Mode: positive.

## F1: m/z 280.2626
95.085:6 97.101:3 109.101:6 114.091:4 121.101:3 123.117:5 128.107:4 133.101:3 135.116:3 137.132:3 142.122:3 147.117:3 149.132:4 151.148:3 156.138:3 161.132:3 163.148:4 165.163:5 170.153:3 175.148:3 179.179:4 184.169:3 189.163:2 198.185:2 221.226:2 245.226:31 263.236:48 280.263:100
Composition C18H34NO+; not identified further. Class: Fatty Acyls. (p = 1.00). Elutes at 26.7 min.
Peak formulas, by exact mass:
  95.085 C7H11+
  97.101 C7H13+
  109.101 C8H13+
  114.091 C6H12NO+
  121.101 C9H13+
  123.117 C9H15+
  128.107 C7H14NO+
  133.101 C10H13+
  135.116 C10H15+
  137.132 C10H17+
  142.122 C8H16NO+
  147.117 C11H15+
  149.132 C11H17+
  151.148 C11H19+
  156.138 C9H18NO+
  163.148 C12H19+
  165.163 C12H21+
  170.153 C10H20NO+
  179.179 C13H23+
  184.169 C11H22NO+ loss of C7H12
  198.185 C12H24NO+ loss of C6H10
  245.226 C18H29+ loss of H2O + NH3
  263.236 C18H31O+ loss of NH3
  280.263 precursor

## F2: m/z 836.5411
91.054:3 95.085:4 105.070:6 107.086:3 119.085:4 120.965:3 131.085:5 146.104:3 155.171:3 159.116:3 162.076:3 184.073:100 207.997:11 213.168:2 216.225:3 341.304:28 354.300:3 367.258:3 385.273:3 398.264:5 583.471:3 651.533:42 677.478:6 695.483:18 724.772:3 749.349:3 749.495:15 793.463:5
PS 40:6, C46H78NO10P, [M+H]+; phosphatidylserine by its class-specific fragments. Elutes at 26.9 min.
Peak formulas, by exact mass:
  95.085 C7H11+
  105.070 C8H9+
  119.085 C9H11+
  131.085 C10H11+
  341.304 C21H41O3+
  398.264 C18H41NO6P+
  677.478 C43H65O6+
  695.483 C36H72O10P+

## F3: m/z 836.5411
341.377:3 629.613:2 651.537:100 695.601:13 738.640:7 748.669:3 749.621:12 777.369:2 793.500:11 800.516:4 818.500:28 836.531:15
phosphatidylserine; PS 40:6; C46H78NO10P; [M+H]+. Elutes at 26.9 min.
Peak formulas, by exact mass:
  793.500 C44H74O10P+ loss of C2H5N

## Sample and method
Source: Mus musculus
Mass spectrometer: LTQ Orbitrap Velos
Preparation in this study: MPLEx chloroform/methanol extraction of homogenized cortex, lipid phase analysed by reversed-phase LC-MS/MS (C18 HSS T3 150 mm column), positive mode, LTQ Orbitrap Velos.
Strain: C57BL/6J
Method: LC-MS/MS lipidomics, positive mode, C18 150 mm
Extract: MPLEx chloroform/methanol, lipid phase
Treatment: wild-type West Nile virus
Material: brain cortex
Time: 4 days
Study: Mouse cortex lipidome response to West Nile Virus
Keywords: omics, lipidomics, WNV
MassIVE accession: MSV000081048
